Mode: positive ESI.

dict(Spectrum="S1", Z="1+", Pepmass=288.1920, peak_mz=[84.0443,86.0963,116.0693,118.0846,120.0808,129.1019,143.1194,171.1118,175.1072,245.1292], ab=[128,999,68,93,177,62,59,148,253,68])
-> Ion C13H26N3O4+, likely [M+H]+ of C13H25N3O4; structure open. Class: Polypeptides. Estimated probability 0.97. It comes off at 2.0 min.
Assigned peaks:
  84.0443 = C4H6NO+
  86.0963 = C5H12N+
  116.0693 = C5H10NO2+
  120.0808 = C8H10N+
  129.1019 = C6H13N2O+
  171.1118 = C8H15N2O2+
  175.1072 = C7H15N2O3+
Ranked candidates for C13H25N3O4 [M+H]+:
  Leu-Gly-Val, CC(C)CC(N)C(=O)NCC(=O)NC(C(=O)O)C(C)C: 0.28
  Ile-Gly-Val, CCC(C)C(N)C(=O)NCC(=O)NC(C(=O)O)C(C)C: 0.17
  other: 0.55

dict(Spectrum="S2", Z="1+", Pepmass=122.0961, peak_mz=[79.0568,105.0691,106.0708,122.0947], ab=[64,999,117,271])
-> Ion formula C8H12N+; adduct and structure open. Class: Benzene and substituted derivatives. Estimated probability 1.00. It comes off at 4.3 min.
Assigned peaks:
  105.0691 = C8H9+
  122.0947 = precursor

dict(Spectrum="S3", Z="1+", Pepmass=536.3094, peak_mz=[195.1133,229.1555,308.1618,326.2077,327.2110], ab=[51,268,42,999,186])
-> Ion C26H42N5O7+, likely [M+H]+ of C26H41N5O7; structure open. Class: Polypeptides. Estimated probability 0.98. It comes off at 2.8 min.
Assigned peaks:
  195.1133 = C10H15N2O2+
  229.1555 = C11H21N2O3+
  326.2077 = C16H28N3O4+
Ranked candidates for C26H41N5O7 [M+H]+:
  CCC(C)C(NC(=O)C1CCCN1C(=O)C1CCCN1C(=O)C(NC(=O)C1CCC(=O)N1)C(C)C)C(=O)O (in silico): 0.10
  CC(C)CC(NC(=O)C1CCCN1C(=O)C1CCCN1C(=O)C(NC(=O)C1CCC(=O)N1)C(C)C)C(=O)O (in silico): 0.06
  other: 0.84

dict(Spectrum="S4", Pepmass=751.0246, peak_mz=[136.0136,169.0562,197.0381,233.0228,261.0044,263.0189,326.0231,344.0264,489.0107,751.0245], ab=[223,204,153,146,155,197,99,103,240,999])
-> No confident match or formula. It comes off at 2.6 min.

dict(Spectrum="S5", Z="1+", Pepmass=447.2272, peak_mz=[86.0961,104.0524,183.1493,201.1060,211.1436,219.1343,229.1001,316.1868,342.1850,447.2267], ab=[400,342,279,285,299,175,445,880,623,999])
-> Ion C19H35N4O6S+, likely [M+H]+ of C19H34N4O6S; structure open. Estimated probability 0.98. It comes off at 2.1 min.
Assigned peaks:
  86.0961 = C5H12N+
  104.0524 = C4H10NS+
  183.1493 = C10H19N2O+
  201.1060 = C9H17N2OS+
  211.1436 = C11H19N2O2+
  219.1343 = C9H19N2O4+
  316.1868 = C14H26N3O5+
  342.1850 = C16H28N3O3S+
  447.2267 = precursor
Ranked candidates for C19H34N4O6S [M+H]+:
  CSCCC(N)C(=O)N1CCCC1C(=O)NC(CC(C)C)C(=O)NC(CO)C(=O)O (in silico): 0.08
  CCC(C)C(NC(=O)C1CCCN1C(=O)C(N)CCSC)C(=O)NC(CO)C(=O)O (in silico): 0.07
  other: 0.85

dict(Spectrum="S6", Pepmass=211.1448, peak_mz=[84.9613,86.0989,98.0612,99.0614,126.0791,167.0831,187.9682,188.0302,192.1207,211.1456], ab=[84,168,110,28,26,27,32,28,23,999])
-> Unknown. It comes off at 3.8 min.

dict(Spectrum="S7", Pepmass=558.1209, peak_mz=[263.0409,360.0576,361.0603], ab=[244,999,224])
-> No annotation. It comes off at 2.6 min.

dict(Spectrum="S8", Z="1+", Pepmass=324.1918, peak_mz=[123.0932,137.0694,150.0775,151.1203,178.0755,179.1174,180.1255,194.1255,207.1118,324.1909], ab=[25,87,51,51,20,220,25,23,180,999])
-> Ion C16H26N3O4+, likely [M+H]+ of C16H25N3O4; structure open. Class: Carboxylic acids and derivatives. Estimated probability 0.95. It comes off at 3.0 min.
Assigned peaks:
  137.0694 = C7H9N2O+
  150.0775 = C8H10N2O+•
  179.1174 = C10H15N2O+
  180.1255 = C10H16N2O+•
  207.1118 = C11H15N2O2+
  324.1909 = precursor

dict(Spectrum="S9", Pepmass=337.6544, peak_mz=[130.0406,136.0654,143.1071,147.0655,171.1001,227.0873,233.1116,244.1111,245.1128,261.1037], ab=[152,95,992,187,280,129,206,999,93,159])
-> No annotation. It comes off at 2.3 min.

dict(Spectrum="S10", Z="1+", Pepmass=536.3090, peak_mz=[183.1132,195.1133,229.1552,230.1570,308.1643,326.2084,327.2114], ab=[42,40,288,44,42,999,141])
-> Ion C26H42N5O7+, likely [M+H]+ of C26H41N5O7; structure open. Class: Polypeptides. Estimated probability 0.98. It comes off at 2.8 min.
Assigned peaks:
  183.1132 = C9H15N2O2+
  195.1133 = C10H15N2O2+
  229.1552 = C11H21N2O3+
Ranked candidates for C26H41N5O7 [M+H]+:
  CCC(C)C(NC(=O)C1CCCN1C(=O)C1CCCN1C(=O)C(NC(=O)C1CCC(=O)N1)C(C)C)C(=O)O (in silico): 0.10
  CC(C)CC(NC(=O)C1CCCN1C(=O)C1CCCN1C(=O)C(NC(=O)C1CCC(=O)N1)C(C)C)C(=O)O (in silico): 0.06
  other: 0.84

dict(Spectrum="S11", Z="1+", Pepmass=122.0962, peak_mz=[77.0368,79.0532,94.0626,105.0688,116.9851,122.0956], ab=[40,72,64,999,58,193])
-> Ion formula C8H12N+; adduct and structure open. Estimated probability 1.00. It comes off at 4.5 min.
Assigned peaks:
  79.0532 = C6H7+
  105.0688 = C8H9+
  122.0956 = precursor

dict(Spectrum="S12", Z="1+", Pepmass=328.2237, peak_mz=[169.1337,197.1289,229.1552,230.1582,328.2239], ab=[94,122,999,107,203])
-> Ion C16H30N3O4+, likely [M+H]+ of C16H29N3O4; structure open. Class: Carboxylic acids and derivatives. Estimated probability 0.99. It comes off at 2.2 min.
Assigned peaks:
  169.1337 = C9H17N2O+
  197.1289 = C10H17N2O2+
  229.1552 = C11H21N2O3+
  328.2239 = precursor
Ranked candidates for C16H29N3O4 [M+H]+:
  Diprotin B, CC(C)CC(NC(=O)C1CCCN1C(=O)C(N)C(C)C)C(=O)O: 0.50
  CCC(C)C(NC(=O)C1CCCN1C(=O)C(N)C(C)C)C(=O)O: 0.31
  other: 0.19

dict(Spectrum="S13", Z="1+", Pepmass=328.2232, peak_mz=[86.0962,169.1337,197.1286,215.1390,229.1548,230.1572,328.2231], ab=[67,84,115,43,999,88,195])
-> Ion C16H30N3O4+, likely [M+H]+ of C16H29N3O4; structure open. Class: Carboxylic acids and derivatives. Estimated probability 0.99. It comes off at 2.2 min.
Assigned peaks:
  86.0962 = C5H12N+
  169.1337 = C9H17N2O+
  197.1286 = C10H17N2O2+
  215.1390 = C10H19N2O3+
  229.1548 = C11H21N2O3+
  328.2231 = precursor
Ranked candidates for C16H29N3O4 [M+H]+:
  Diprotin B, CC(C)CC(NC(=O)C1CCCN1C(=O)C(N)C(C)C)C(=O)O: 0.50
  CCC(C)C(NC(=O)C1CCCN1C(=O)C(N)C(C)C)C(=O)O: 0.31
  other: 0.19

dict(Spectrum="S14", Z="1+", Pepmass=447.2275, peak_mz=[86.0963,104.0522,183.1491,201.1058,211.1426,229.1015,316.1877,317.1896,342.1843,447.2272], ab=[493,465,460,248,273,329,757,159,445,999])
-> Ion C19H35N4O6S+, likely [M+H]+ of C19H34N4O6S; structure open. Estimated probability 0.99. It comes off at 2.0 min.
Assigned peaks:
  86.0963 = C5H12N+
  104.0522 = C4H10NS+
  183.1491 = C10H19N2O+
  201.1058 = C9H17N2OS+
  211.1426 = C11H19N2O2+
  342.1843 = C16H28N3O3S+
  447.2272 = precursor
Ranked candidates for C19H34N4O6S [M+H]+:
  CSCCC(N)C(=O)N1CCCC1C(=O)NC(CC(C)C)C(=O)NC(CO)C(=O)O (in silico): 0.08
  CCC(C)C(NC(=O)C1CCCN1C(=O)C(N)CCSC)C(=O)NC(CO)C(=O)O (in silico): 0.07
  other: 0.85

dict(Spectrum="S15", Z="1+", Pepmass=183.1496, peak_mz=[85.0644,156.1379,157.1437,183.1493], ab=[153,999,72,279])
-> Ion C10H19N2O+, likely [M+H]+ of C10H18N2O; structure open. Estimated probability 0.97. It comes off at 2.8 min.
Assigned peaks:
  85.0644 = C5H9O+
  156.1379 = C9H18NO+
  183.1493 = precursor

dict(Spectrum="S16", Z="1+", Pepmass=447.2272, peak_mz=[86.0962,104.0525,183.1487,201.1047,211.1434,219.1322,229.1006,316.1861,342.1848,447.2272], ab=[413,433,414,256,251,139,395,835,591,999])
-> Ion C19H35N4O6S+, likely [M+H]+ of C19H34N4O6S; structure open. Estimated probability 0.99. It comes off at 2.1 min.
Assigned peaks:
  86.0962 = C5H12N+
  104.0525 = C4H10NS+
  183.1487 = C10H19N2O+
  201.1047 = C9H17N2OS+
  211.1434 = C11H19N2O2+
  219.1322 = C9H19N2O4+
  316.1861 = C14H26N3O5+
  342.1848 = C16H28N3O3S+
  447.2272 = precursor
Ranked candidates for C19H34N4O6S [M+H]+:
  CSCCC(N)C(=O)N1CCCC1C(=O)NC(CC(C)C)C(=O)NC(CO)C(=O)O (in silico): 0.08
  CCC(C)C(NC(=O)C1CCCN1C(=O)C(N)CCSC)C(=O)NC(CO)C(=O)O (in silico): 0.07
  other: 0.85

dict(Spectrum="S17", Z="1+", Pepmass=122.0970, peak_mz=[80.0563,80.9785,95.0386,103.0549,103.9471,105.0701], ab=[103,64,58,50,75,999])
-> Ion formula C8H12N+; adduct and structure open. Estimated probability 0.99. It comes off at 3.5 min.
Assigned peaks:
  105.0701 = C8H9+

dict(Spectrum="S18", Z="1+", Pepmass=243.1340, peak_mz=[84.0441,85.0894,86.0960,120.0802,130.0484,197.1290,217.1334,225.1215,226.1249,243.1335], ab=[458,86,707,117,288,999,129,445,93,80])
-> Ion C11H19N2O4+, likely [M+H]+ of C11H18N2O4; structure open. Class: Carboxylic acids and derivatives. Estimated probability 0.95. It comes off at 2.0 min.
Assigned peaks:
  84.0441 = C4H6NO+
  86.0960 = C5H12N+
  120.0802 = C8H10N+
  130.0484 = C5H8NO3+
  197.1290 = C10H17N2O2+
  225.1215 = C11H17N2O3+
  243.1335 = precursor
Ranked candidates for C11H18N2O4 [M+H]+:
  CC(C)CC1NC(=O)C(CCC(=O)O)NC1=O: 0.38
  Pyroglutamylleucine, CC(C)CC(NC(=O)C1CCC(=O)N1)C(=O)O: 0.06
  3-(5-butan-2-yl-3,6-dioxopiperazin-2-yl)propanoic acid, CCC(C)C1NC(=O)C(CCC(=O)O)NC1=O: 0.06
  other: 0.50

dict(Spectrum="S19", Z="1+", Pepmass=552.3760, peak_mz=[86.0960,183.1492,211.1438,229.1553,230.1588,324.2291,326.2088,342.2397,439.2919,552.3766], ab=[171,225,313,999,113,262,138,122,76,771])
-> Ion C28H50N5O6+, likely [M+H]+ of C28H49N5O6; structure open. Class: Carboxylic acids and derivatives. Estimated probability 0.97. It comes off at 2.8 min.
Assigned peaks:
  86.0960 = C5H12N+
  183.1492 = C10H19N2O+
  211.1438 = C11H19N2O2+
  229.1553 = C11H21N2O3+
  552.3766 = precursor
Ranked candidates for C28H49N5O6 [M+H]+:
  CC(C)CC(N)C(=O)N1CCCC1C(=O)NC(CC(C)C)C(=O)N1CCCC1C(=O)NC(CC(C)C)C(=O)O: 0.33
  CCC(C)C(N)C(=O)N1CCCC1C(=O)NC(C(=O)N1CCCC1C(=O)NC(C(=O)O)C(C)CC)C(C)CC (in silico): 0.10
  other: 0.57

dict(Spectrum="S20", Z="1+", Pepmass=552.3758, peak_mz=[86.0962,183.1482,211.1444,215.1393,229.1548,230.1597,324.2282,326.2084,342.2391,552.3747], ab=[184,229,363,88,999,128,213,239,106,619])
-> Ion C28H50N5O6+, likely [M+H]+ of C28H49N5O6; structure open. Estimated probability 0.95. It comes off at 2.8 min.
Assigned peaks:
  86.0962 = C5H12N+
  183.1482 = C10H19N2O+
  211.1444 = C11H19N2O2+
  215.1393 = C10H19N2O3+
  229.1548 = C11H21N2O3+
  324.2282 = C17H30N3O3+
  552.3747 = precursor
Ranked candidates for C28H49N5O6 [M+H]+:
  CC(C)CC(N)C(=O)N1CCCC1C(=O)NC(CC(C)C)C(=O)N1CCCC1C(=O)NC(CC(C)C)C(=O)O: 0.33
  CCC(C)C(N)C(=O)N1CCCC1C(=O)NC(C(=O)N1CCCC1C(=O)NC(C(=O)O)C(C)CC)C(C)CC (in silico): 0.10
  other: 0.57

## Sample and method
Source given for the study: Homo sapiens
MS platform: maXis
Strain: Staphylococcus lugdunensis M23590
Material: culture supernatant
Setting: aerobic
Extract: SPE, 100% methanol elution
Medium: tryptic soy broth
Method: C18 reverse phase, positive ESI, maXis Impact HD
Data set: HMP cultures full set
